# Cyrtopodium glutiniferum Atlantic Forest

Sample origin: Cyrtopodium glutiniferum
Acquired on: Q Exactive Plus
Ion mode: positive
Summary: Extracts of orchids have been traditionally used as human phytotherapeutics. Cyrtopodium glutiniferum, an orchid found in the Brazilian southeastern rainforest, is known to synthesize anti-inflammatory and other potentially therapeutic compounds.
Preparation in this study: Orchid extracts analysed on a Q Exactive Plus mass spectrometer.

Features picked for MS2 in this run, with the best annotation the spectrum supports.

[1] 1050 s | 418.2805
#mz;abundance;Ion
57.071;15;C4H9+
60.045;33;C2H6NO+
67.055;15;C5H7+
71.086;6;C5H11+
79.055;4;
81.071;4;C6H9+
88.040;18;C3H6NO2+
91.055;3;
106.050;100;C3H8NO3+
109.102;22;C8H13+
149.024;10;C8H5O3+
242.140;17;C12H20NO4+ loss of C9H20O3
260.150;77;C12H22NO5+ loss of C9H18O2
261.154;9;
What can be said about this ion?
C21H40NO7+; most likely C21H39NO7 as [M+H]+. No structure assigned. Estimated probability 0.98.
Chance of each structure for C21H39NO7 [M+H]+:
  CCCCCCCCC1OOC(CCCCCCCC(=O)NC(CO)C(=O)O)O1 (in silico), p=8%
  O=C(O)C(CO)N(C(=O)CCCCCCCCO)C(=O)CCCCCCCCO (in silico), p=3%
  other, p=89%

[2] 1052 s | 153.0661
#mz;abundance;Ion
58.066;6;
59.074;6;
80.050;14;C5H6N+ loss of C2H3NO2
98.061;8;C5H8NO+ loss of C2HNO
107.061;13;C6H7N2+ loss of CH2O2
108.045;75;C6H6NO+ loss of CH3NO
108.081;6;
111.056;6;C5H7N2O+ loss of C2H2O
125.072;45;C6H9N2O+ loss of CO
126.055;100;C6H8NO2+ loss of HCN
135.056;13;C7H7N2O+ loss of H2O
135.092;13;
136.076;17;
153.066;31;C7H9N2O2+ (precursor)
What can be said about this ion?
The ion is C7H9N2O2+. Estimated probability 0.99.

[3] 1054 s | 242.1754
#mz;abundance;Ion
57.071;24;C4H9+ loss of C9H15NO3
70.066;64;C4H8N+ loss of C9H16O3
81.034;22;C5H5O+ loss of C8H19NO2
102.092;30;C5H12NO+ loss of C8H12O2
116.071;100;C5H10NO2+ loss of C8H14O
123.117;13;C9H15+ loss of C4H9NO3
135.092;7;
161.107;7;
165.103;15;
189.103;19;
197.097;13;
207.113;20;
225.123;24;
242.176;11;C13H24NO3+ (precursor)
Annotation?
C13H24NO3+; most likely C13H23NO3 as [M+H]+. No structure assigned. Likely class: Carboxylic acids and derivatives. Estimated probability 0.98.
Chance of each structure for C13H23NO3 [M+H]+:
  1-octanoylpyrrolidine-2-carboxylic acid, CCCCCCCC(=O)N1CCCC1C(=O)O, p=10%
  other, p=90%

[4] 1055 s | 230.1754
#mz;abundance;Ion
71.086;70;C5H11+ loss of C7H13NO3
79.055;30;C6H7+ loss of C6H17NO3
93.070;12;C7H9+ loss of C5H15NO3
97.066;17;C6H9O+ loss of C6H15NO2
98.061;17;
99.081;89;C6H11O+ loss of C6H13NO2
107.086;11;C8H11+ loss of C4H13NO3
149.133;44;C11H17+ loss of CH7NO3
167.143;37;C11H19O+ loss of CH5NO2
195.138;87;C12H19O2+ loss of H2O + NH3
213.068;44;
213.149;100;C12H21O3+ loss of NH3
214.060;15;
214.152;17;
Which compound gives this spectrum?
C12H24NO3+; most likely C12H20O3 as [M+NH4]+. No structure assigned. Estimated probability 1.00.
Chance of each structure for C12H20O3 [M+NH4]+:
  CCCCCC(=O)CCC1CCC(=O)O1 (in silico), p=7%
  Dihydrojasmonic Acid, CCCCCC1C(=O)CCC1CC(=O)O, p=5%
  other, p=88%

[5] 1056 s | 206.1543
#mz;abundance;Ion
57.071;28;C4H9+ loss of C9H11NO
81.034;16;C5H5O+ loss of C8H15N
88.022;24;
105.071;100;C8H9+ loss of C5H11NO
106.074;11;
108.045;9;C6H6NO+ loss of C7H14
116.053;70;
122.097;57;C8H12N+ loss of C5H8O
160.076;11;
164.048;12;
188.071;17;
188.091;9;
189.103;17;
206.155;32;C13H20NO+ (precursor)
Which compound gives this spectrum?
C13H20NO+; most likely C13H19NO as [M+H]+. No structure assigned. Estimated probability 0.99.

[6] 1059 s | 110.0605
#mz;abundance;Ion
55.055;2;C4H7+ loss of C2HNO
65.039;1;C5H5+ loss of CH3NO
67.042;1;
68.050;1;C4H6N+ loss of C2H2O
69.034;1;C4H5O+ loss of C2H3N
69.045;1;
82.053;1;
82.066;4;C5H8N+ loss of CO
83.050;4;C5H7O+ loss of HCN
83.061;2;
93.045;2;
110.061;100;C6H8NO+ (precursor)
What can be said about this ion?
The ion is C6H8NO+. Estimated probability 0.95.

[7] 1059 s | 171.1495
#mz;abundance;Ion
55.055;6;C4H7+ loss of C5H12N2O
70.066;5;C4H8N+ loss of C5H11NO
72.045;70;C3H6NO+ loss of C6H13N
83.086;20;C6H11+ loss of C3H8N2O
89.072;88;C3H9N2O+ loss of C6H10
98.061;8;C5H8NO+ loss of C4H11N
111.056;12;
126.055;48;
126.092;4;C7H12NO+ loss of C2H7N
130.086;4;
144.066;6;
148.978;6;
153.066;15;
171.150;100;C9H19N2O+ (precursor)
Which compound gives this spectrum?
C9H19N2O+; most likely C9H18N2O as [M+H]+. No structure assigned. Estimated probability 0.95.
Chance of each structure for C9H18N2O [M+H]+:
  3-Cyclohexyl-1,1-dimethylurea, CN(C)C(=O)NC1CCCCC1, p=20%
  other, p=80%

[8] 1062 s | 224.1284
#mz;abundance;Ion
58.066;12;C3H8N+ loss of C9H10O3
60.082;8;C3H10N+ loss of C9H8O3
79.055;19;C6H7+ loss of C6H11NO3
81.034;7;C5H5O+ loss of C7H13NO2
91.055;10;C7H7+ loss of C5H11NO3
93.071;52;C7H9+ loss of C5H9NO3
119.049;6;C8H7O+ loss of C4H11NO2
121.065;23;C8H9O+ loss of C4H9NO2
161.108;6;
165.055;45;C9H9O3+ loss of C3H9N
166.058;6;
189.103;6;
207.114;8;
224.129;100;C12H18NO3+ (precursor)
Annotation?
The ion is C12H18NO3+. Estimated probability 1.00.
Chance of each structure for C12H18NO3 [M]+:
  tyrosine betaine, C[N+](C)(C)C(Cc1ccc(O)cc1)C(=O)O, p=10%
  C[N+](C)(C)CC(OC(=O)O)c1ccccc1 (in silico), p=5%
  other, p=85%
